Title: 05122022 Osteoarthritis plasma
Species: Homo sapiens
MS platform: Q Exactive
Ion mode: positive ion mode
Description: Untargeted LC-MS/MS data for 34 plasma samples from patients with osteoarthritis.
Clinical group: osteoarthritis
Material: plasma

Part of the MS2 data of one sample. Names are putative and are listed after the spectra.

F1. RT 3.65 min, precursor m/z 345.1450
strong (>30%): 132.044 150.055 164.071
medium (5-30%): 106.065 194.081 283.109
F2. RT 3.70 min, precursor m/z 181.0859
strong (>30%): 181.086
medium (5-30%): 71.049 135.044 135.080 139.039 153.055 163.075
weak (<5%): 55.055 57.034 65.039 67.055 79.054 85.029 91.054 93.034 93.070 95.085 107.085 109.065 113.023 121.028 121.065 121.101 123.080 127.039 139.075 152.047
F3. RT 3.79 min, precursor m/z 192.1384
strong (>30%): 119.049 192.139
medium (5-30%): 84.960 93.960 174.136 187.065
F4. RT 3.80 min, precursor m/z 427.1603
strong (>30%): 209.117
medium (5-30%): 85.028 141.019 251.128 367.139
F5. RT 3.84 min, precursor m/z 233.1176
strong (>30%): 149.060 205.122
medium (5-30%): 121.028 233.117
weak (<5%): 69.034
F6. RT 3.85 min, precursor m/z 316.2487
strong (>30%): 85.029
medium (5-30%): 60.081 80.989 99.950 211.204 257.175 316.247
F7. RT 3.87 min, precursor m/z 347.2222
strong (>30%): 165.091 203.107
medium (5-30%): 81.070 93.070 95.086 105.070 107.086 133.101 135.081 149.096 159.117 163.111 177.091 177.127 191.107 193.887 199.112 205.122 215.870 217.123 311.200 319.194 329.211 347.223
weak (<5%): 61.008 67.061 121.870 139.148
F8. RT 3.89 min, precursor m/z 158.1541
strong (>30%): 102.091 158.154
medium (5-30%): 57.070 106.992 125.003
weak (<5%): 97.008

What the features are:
F1 (345.1450): C18H21N2O5+; most likely C18H20N2O5 as [M+H]+. No structure assigned. Class: Benzene and substituted derivatives. (p = 0.98).
Peaks: 194.081 C10H12NO3+ | 164.071 C9H10NO2+ | 150.055 C8H8NO2+ | 132.044 C8H6NO+ | 106.065 C7H8N+
Structure candidates for C18H20N2O5 [M+H]+, most likely first: COC(=O)Nc1ccc(Cc2ccc(NC(=O)OCCO)cc2)cc1 (in silico): 19% | something else: 81%
F2 (181.0859): C10H13O3+; most likely C10H12O3 as [M+H]+. No structure assigned.
Peaks: 181.086 precursor | 163.075 C10H11O2+ | 153.055 C8H9O3+ | 139.075 C8H11O2+ | 139.039 C7H7O3+ | 135.080 C9H11O+ | 135.044 C8H7O2+ | 127.039 C6H7O3+ | 123.080 C8H11O+ | 121.065 C8H9O+ | 121.028 C7H5O2+ | 113.023 C5H5O3+ | 109.065 C7H9O+ | 107.085 C8H11+ | 95.085 C7H11+ | 93.070 C7H9+ | 93.034 C6H5O+ | 91.054 C7H7+ | 85.029 C4H5O2+ | 79.054 C6H7+ | 71.049 C4H7O+ | 67.055 C5H7+ | 65.039 C5H5+ | 57.034 C3H5O+ | 55.055 C4H7+
Structure candidates for C10H12O3 [M+H]+, most likely first: 1-(2,4-Dihydroxyphenyl)-1-butanone, CCCC(=O)c1ccc(O)cc1O: 7% | 4-hydroxy-6-[(E)-pent-1-enyl]pyran-2-one, CCCC=Cc1cc(O)cc(=O)o1: 5% | something else: 88%
F3 (192.1384): Ion formula C12H18NO+; adduct and structure open. Class: Benzene and substituted derivatives. (p = 1.00).
Peaks: 192.139 precursor | 119.049 C8H7O+
F4 (427.1603): Ion formula C20H27O10+; adduct and structure open. (p = 0.98).
Peaks: 367.139 C18H23O8+ | 251.128 C14H19O4+ | 209.117 C12H17O3+ | 141.019 C6H5O4+ | 85.028 C4H5O2+
F5 (233.1176): Ion formula C14H17O3+; adduct and structure open. Class: Organooxygen compounds. (p = 1.00).
Peaks: 233.117 precursor | 205.122 C13H17O2+ | 149.060 C9H9O2+ | 121.028 C7H5O2+ | 69.034 C4H5O+
F6 (316.2487): Lipid: CAR 10:0 (C17H33NO4, [M+H]+).
Peaks: 316.247 precursor | 257.175 C14H25O4+ | 85.029 C4H5O2+ | 60.081 C3H10N+
F7 (347.2222): Ion formula C21H31O4+; adduct and structure open. (p = 1.00).
Peaks: 347.223 precursor | 329.211 C21H29O3+ | 311.200 C21H27O2+ | 217.123 C14H17O2+ | 205.122 C13H17O2+ | 203.107 C13H15O2+ | 199.112 C14H15O+ | 191.107 C12H15O2+ | 177.127 C12H17O+ | 177.091 C11H13O2+ | 165.091 C10H13O2+ | 163.111 C11H15O+ | 159.117 C12H15+ | 149.096 C10H13O+ | 139.148 C10H19+ | 135.081 C9H11O+ | 133.101 C10H13+ | 107.086 C8H11+ | 105.070 C8H9+ | 95.086 C7H11+ | 93.070 C7H9+ | 81.070 C6H9+
F8 (158.1541): C9H20NO+; most likely C9H19NO as [M+H]+. No structure assigned.
Peaks: 158.154 precursor | 102.091 C5H12NO+ | 57.070 C4H9+
